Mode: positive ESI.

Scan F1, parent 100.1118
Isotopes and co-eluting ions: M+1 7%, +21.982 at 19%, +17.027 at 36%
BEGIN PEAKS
(55.0543 : 31) (C4H7+)
(62.0415 : 11)
(83.0115 : 11)
(83.0856 : 18) (C6H11+)
(100.1118 : 100) (C6H14N+ (precursor))
END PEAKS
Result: The ion is C6H14N+. Likely class: Organonitrogen compounds. RT 11.0 min. Collision energy 50.

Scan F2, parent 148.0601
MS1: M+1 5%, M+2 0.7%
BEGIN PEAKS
(56.0494 : 7) (C3H6N+)
(84.0443 : 100) (C4H6NO+)
(102.0548 : 22) (C4H8NO2+)
(130.0497 : 18) (C5H8NO3+)
(148.0603 : 8) (C5H10NO4+ (precursor))
END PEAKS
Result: C5H9NO4, seen as [M+H]+. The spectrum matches glutamic acid, NC(CCC(=O)O)C(=O)O (MSI level 2). (Organic acids and derivatives / Carboxylic acids and derivatives). RT 11.1 min. Collision energy 50.

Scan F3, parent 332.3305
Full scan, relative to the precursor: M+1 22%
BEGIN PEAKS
(58.0650 : 38) (C3H8N+)
(91.0541 : 100) (C7H7+)
(240.2684 : 24) (C16H34N+)
(332.3308 : 54) (C23H42N+ (precursor))
END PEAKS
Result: The ion is C23H42N+. Likely class: Benzene and substituted derivatives. RT 11.1 min. Collision energy 50.

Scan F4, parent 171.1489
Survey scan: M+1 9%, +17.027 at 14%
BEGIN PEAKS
(46.0650 : 100) (C2H8N+)
(72.0444 : 68) (C3H6NO+)
(83.0853 : 22) (C6H11+)
(89.0711 : 41) (C3H9N2O+)
(115.8694 : 21)
(171.1491 : 53) (C9H19N2O+ (precursor))
END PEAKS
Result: Likely formula C9H18N2O ([M+H]+, ion C9H19N2O+). RT 11.1 min. Collision energy 50.
Chance of each structure for C9H18N2O [M+H]+: 3-Cyclohexyl-1,1-dimethylurea, CN(C)C(=O)NC1CCCCC1: 0.42; other: 0.58

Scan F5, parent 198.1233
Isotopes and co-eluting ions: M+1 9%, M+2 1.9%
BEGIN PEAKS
(60.0808 : 28) (C3H10N+)
(68.0494 : 5) (C4H6N+)
(95.0603 : 100) (C5H7N2+)
(100.1129 : 5) (C6H14N+)
(154.1340 : 22) (C8H16N3+)
END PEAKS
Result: The ion is C9H16N3O2+. Likely class: Carboxylic acids and derivatives. RT 11.1 min. Collision energy 50.

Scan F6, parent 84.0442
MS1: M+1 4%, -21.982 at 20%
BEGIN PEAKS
(41.0386 : 12) (C3H5+)
(42.0338 : 25) (C2H4N+)
(56.0494 : 29) (C3H6N+)
(84.0443 : 100) (C4H6NO+ (precursor))
END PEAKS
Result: The ion is C4H6NO+. May be an in-source fragment. RT 11.1 min. Collision energy 50.

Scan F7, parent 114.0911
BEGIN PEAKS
(43.0179 : 10) (C2H3O+)
(44.0494 : 100) (C2H6N+)
(72.0808 : 13) (C4H10N+)
(86.0712 : 8)
(114.0915 : 19) (C6H12NO+ (precursor))
END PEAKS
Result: The ion is C6H12NO+. RT 11.1 min. Collision energy 50.

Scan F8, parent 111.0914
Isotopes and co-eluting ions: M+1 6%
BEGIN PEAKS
(57.9176 : 1)
(70.0651 : 16) (C4H8N+)
(111.0915 : 100) (C6H11N2+ (precursor))
END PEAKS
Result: The ion is C6H11N2+. May be an in-source fragment. RT 11.1 min. Collision energy 50.

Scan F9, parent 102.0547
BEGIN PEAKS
(49.0130 : 35)
(56.0493 : 41) (C3H6N+)
(74.0964 : 59)
(84.0445 : 100) (C4H6NO+)
END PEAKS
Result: The ion is C4H8NO2+. May be an in-source fragment. RT 11.1 min. Collision energy 50.

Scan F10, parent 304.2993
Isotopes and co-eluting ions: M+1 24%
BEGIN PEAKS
(58.0650 : 35) (C3H8N+)
(91.0541 : 100) (C7H7+)
(212.2372 : 25) (C14H30N+)
(215.9483 : 3)
(304.2995 : 77) (C21H38N+ (precursor))
END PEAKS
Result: Benzododecinium, CCCCCCCCCCCC[N+](C)(C)Cc1ccccc1 or a close isomer (C21H38N, [M]+). Likely class: Benzene and substituted derivatives. RT 11.1 min. Collision energy 50.
Chance of each structure for C21H38N [M]+: Benzododecinium, CCCCCCCCCCCC[N+](C)(C)Cc1ccccc1: 0.97; other: 0.03

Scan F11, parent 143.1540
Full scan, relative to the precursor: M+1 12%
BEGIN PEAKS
(43.9389 : 6)
(44.0494 : 16) (C2H6N+)
(55.0541 : 41) (C4H7+)
(72.0807 : 86) (C4H10N+)
(86.0964 : 7) (C5H12N+)
(100.1118 : 100) (C6H14N+)
(106.8495 : 6)
(108.9009 : 7)
(128.8360 : 7)
END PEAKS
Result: The ion is C8H19N2+. RT 11.1 min. Collision energy 50.

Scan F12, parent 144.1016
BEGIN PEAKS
(44.0496 : 7) (C2H6N+)
(72.0807 : 100) (C4H10N+)
(100.1119 : 7) (C6H14N+)
(101.1152 : 9)
(144.1018 : 26) (C7H14NO2+ (precursor))
END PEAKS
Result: The ion is C7H14NO2+. Likely class: Carboxylic acids and derivatives. RT 11.1 min. Collision energy 50.

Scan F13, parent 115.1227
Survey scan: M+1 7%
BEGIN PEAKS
(55.0542 : 25) (C4H7+)
(72.0807 : 100) (C4H10N+)
(98.0963 : 5) (C6H12N+)
(115.1229 : 7) (C6H15N2+ (precursor))
END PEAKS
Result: Likely formula C6H14N2 ([M+H]+, ion C6H15N2+). RT 11.1 min. Collision energy 50.
Chance of each structure for C6H14N2 [M+H]+: 2,4,5-trimethylimidazolidine, CC1NC(C)C(C)N1: 0.05; 2-methyl-1,3-diazepane, CC1NCCCCN1: 0.04; N'-ethenylbutane-1,4-diamine, C=CNCCCCN: 0.04; 2-(aziridin-1-yl)-2-methylpropan-1-amine, CC(C)(CN)N1CC1: 0.03; other: 0.84

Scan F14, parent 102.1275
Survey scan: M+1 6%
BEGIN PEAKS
(46.0650 : 10) (C2H8N+)
(56.0653 : 2)
(57.0697 : 5) (C4H9+)
(58.0651 : 6) (C3H8N+)
(72.0809 : 2) (C4H10N+)
(74.0964 : 11) (C4H12N+)
(84.0444 : 3)
(102.1276 : 100) (C6H16N+ (precursor))
END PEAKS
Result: The ion is C6H16N+. Likely class: Organonitrogen compounds. RT 11.1 min. Collision energy 50.

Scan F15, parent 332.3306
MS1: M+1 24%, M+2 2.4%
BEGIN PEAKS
(58.0651 : 43) (C3H8N+)
(91.0541 : 100) (C7H7+)
(240.2685 : 25) (C16H34N+)
(332.3310 : 80) (C23H42N+ (precursor))
END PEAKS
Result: The ion is C23H42N+. Likely class: Benzene and substituted derivatives. RT 11.1 min. Collision energy 50.

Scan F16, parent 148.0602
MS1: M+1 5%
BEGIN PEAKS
(56.0495 : 6) (C3H6N+)
(84.0443 : 100) (C4H6NO+)
(102.0548 : 18) (C4H8NO2+)
(130.0498 : 14) (C5H8NO3+)
END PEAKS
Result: Putatively glutamic acid (C5H9NO4, [M+H]+): NC(CCC(=O)O)C(=O)O. (Organic acids and derivatives > Carboxylic acids and derivatives). RT 11.1 min. Collision energy 50.

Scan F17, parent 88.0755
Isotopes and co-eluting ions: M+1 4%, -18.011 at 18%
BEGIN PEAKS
(43.0178 : 40) (C2H3O+)
(46.0404 : 6)
(70.0652 : 83) (C4H8N+)
(71.0492 : 7) (C4H7O+)
(88.0756 : 100) (C4H10NO+ (precursor))
END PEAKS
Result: The ion is C4H10NO+. May be an in-source fragment. RT 11.1 min. Collision energy 50.

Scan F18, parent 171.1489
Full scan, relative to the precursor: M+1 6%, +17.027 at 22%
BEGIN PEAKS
(41.0538 : 26)
(46.0653 : 100) (C2H8N+)
(55.0542 : 46) (C4H7+)
(72.0444 : 74) (C3H6NO+)
(77.1056 : 29)
(89.0712 : 45) (C3H9N2O+)
(171.1498 : 46) (C9H19N2O+ (precursor))
END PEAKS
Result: Likely formula C9H18N2O ([M+H]+, ion C9H19N2O+). Likely class: Organic carbonic acids and derivatives. RT 11.1 min. Collision energy 50.
Chance of each structure for C9H18N2O [M+H]+: 3-Cyclohexyl-1,1-dimethylurea, CN(C)C(=O)NC1CCCCC1: 0.30; other: 0.70

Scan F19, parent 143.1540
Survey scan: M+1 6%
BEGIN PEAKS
(44.0494 : 13) (C2H6N+)
(58.0651 : 100) (C3H8N+)
(72.0807 : 32) (C4H10N+)
(100.1118 : 61) (C6H14N+)
(121.9664 : 19)
(128.1434 : 7)
END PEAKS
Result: The ion is C8H19N2+. RT 11.1 min. Collision energy 50.

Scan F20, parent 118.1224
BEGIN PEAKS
(46.0651 : 33) (C2H8N+)
(55.0541 : 34) (C4H7+)
(58.0651 : 27) (C3H8N+)
(59.0729 : 56)
(72.0807 : 100) (C4H10N+)
(100.1120 : 7) (C6H14N+)
(118.1224 : 50) (C6H16NO+ (precursor))
END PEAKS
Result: The ion is C6H16NO+. Likely class: Organonitrogen compounds. RT 11.1 min. Collision energy 50.
Chance of each structure for C6H16NO [M]+: 2-methylcholine, CC(O)C[N+](C)(C)C: 0.10; other: 0.90

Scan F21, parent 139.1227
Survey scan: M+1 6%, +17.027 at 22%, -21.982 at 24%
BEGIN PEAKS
(55.9348 : 28)
(70.0653 : 100) (C4H8N+)
(72.0808 : 45) (C4H10N+)
(97.0762 : 50) (C5H9N2+)
(98.0970 : 38) (C6H12N+)
(117.9700 : 49)
END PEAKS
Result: The ion is C8H15N2+. RT 11.1 min. Collision energy 50.

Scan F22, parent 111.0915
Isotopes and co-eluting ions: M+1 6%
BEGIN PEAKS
(42.0338 : 1) (C2H4N+)
(43.0541 : 1) (C3H7+)
(53.0807 : 1)
(55.9094 : 1)
(70.0650 : 17) (C4H8N+)
(111.0916 : 100) (C6H11N2+ (precursor))
END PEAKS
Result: The ion is C6H11N2+. RT 11.2 min. Collision energy 50.

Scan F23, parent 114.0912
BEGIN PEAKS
(43.0178 : 11) (C2H3O+)
(44.0494 : 100) (C2H6N+)
(58.0649 : 5) (C3H8N+)
(72.0807 : 29) (C4H10N+)
(86.0601 : 12) (C4H8NO+)
(86.0713 : 6)
(114.0913 : 34) (C6H12NO+ (precursor))
END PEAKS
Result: The ion is C6H12NO+. RT 11.2 min. Collision energy 50.

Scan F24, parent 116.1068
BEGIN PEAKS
(70.0651 : 100) (C4H8N+)
(72.0808 : 83) (C4H10N+)
(73.0842 : 12)
(98.0963 : 19) (C6H12N+)
(116.1070 : 14) (C6H14NO+ (precursor))
END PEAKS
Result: The ion is C6H14NO+. RT 11.2 min. Collision energy 50.

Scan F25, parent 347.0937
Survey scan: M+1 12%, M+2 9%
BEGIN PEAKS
(70.0652 : 12) (C4H8N+)
(84.0808 : 16) (C5H10N+)
(97.0765 : 14) (C5H9N2+)
(112.0999 : 29)
(192.0571 : 11)
(205.8954 : 8)
(221.0961 : 12) (C8H17N2O3S+)
(239.1051 : 13) (C8H19N2O4S+)
(347.0939 : 100) (C10H23N2O7S2+ (precursor))
END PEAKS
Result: Likely formula C10H22N2O7S2 ([M+H]+, ion C10H23N2O7S2+). Likely class: Diazinanes. RT 11.2 min. Collision energy 50.
Chance of each structure for C10H22N2O7S2 [M+H]+: O=S(=O)(O)CCOCCN1CCN(CCS(=O)(=O)O)CC1 (in silico): 0.21; O=S(=O)(O)CCOS(=O)(=O)CCN1CCN(CCO)CC1: 0.05; other: 0.74

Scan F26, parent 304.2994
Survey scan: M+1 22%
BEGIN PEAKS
(58.0651 : 40) (C3H8N+)
(91.0542 : 100) (C7H7+)
(212.2368 : 27) (C14H30N+)
(304.2999 : 85) (C21H38N+ (precursor))
END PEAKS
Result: Benzododecinium, CCCCCCCCCCCC[N+](C)(C)Cc1ccccc1 or a close isomer (C21H38N, [M]+). Likely class: Benzene and substituted derivatives. RT 11.2 min. Collision energy 50.
Chance of each structure for C21H38N [M]+: Benzododecinium, CCCCCCCCCCCC[N+](C)(C)Cc1ccccc1: 0.97; other: 0.03

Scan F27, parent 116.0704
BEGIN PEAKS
(70.0651 : 100) (C4H8N+ pyrrolinium (proline/pyrrolidine immonium))
(72.0807 : 60) (C4H10N+)
(73.0842 : 10)
(98.0965 : 16)
(116.0707 : 28) (C5H10NO2+ (precursor))
END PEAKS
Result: [M+H]+ of C5H9NO2: Proline, O=C(O)C1CCCN1. Likely class: Carboxylic acids and derivatives. RT 11.2 min. Collision energy 50.
Chance of each structure for C5H9NO2 [M+H]+: Proline, O=C(O)C1CCCN1: 0.94; other: 0.06

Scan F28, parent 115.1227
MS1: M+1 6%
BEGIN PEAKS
(55.0541 : 24) (C4H7+)
(70.0654 : 6) (C4H8N+)
(72.0807 : 100) (C4H10N+)
(98.0967 : 6) (C6H12N+)
(115.1233 : 9) (C6H15N2+ (precursor))
END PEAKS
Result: Likely formula C6H14N2 ([M+H]+, ion C6H15N2+). RT 11.2 min. Collision energy 50.
Chance of each structure for C6H14N2 [M+H]+: 2,4,5-trimethylimidazolidine, CC1NC(C)C(C)N1: 0.05; 2-methyl-1,3-diazepane, CC1NCCCCN1: 0.04; N'-ethenylbutane-1,4-diamine, C=CNCCCCN: 0.04; 2-(aziridin-1-yl)-2-methylpropan-1-amine, CC(C)(CN)N1CC1: 0.03; other: 0.84

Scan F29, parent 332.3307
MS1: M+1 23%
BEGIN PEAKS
(58.0650 : 37) (C3H8N+)
(91.0541 : 96) (C7H7+)
(240.2684 : 25) (C16H34N+)
(332.3309 : 100) (C23H42N+ (precursor))
END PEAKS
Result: The ion is C23H42N+. Likely class: Benzene and substituted derivatives. RT 11.2 min. Collision energy 50.

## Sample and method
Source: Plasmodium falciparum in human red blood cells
Instrument: Thermo Orbitrap Exploris 240
Material: red blood cells
Health: infected
Dose: 41 µM
Time: 12 h
Strain: PfD7-GFP
Run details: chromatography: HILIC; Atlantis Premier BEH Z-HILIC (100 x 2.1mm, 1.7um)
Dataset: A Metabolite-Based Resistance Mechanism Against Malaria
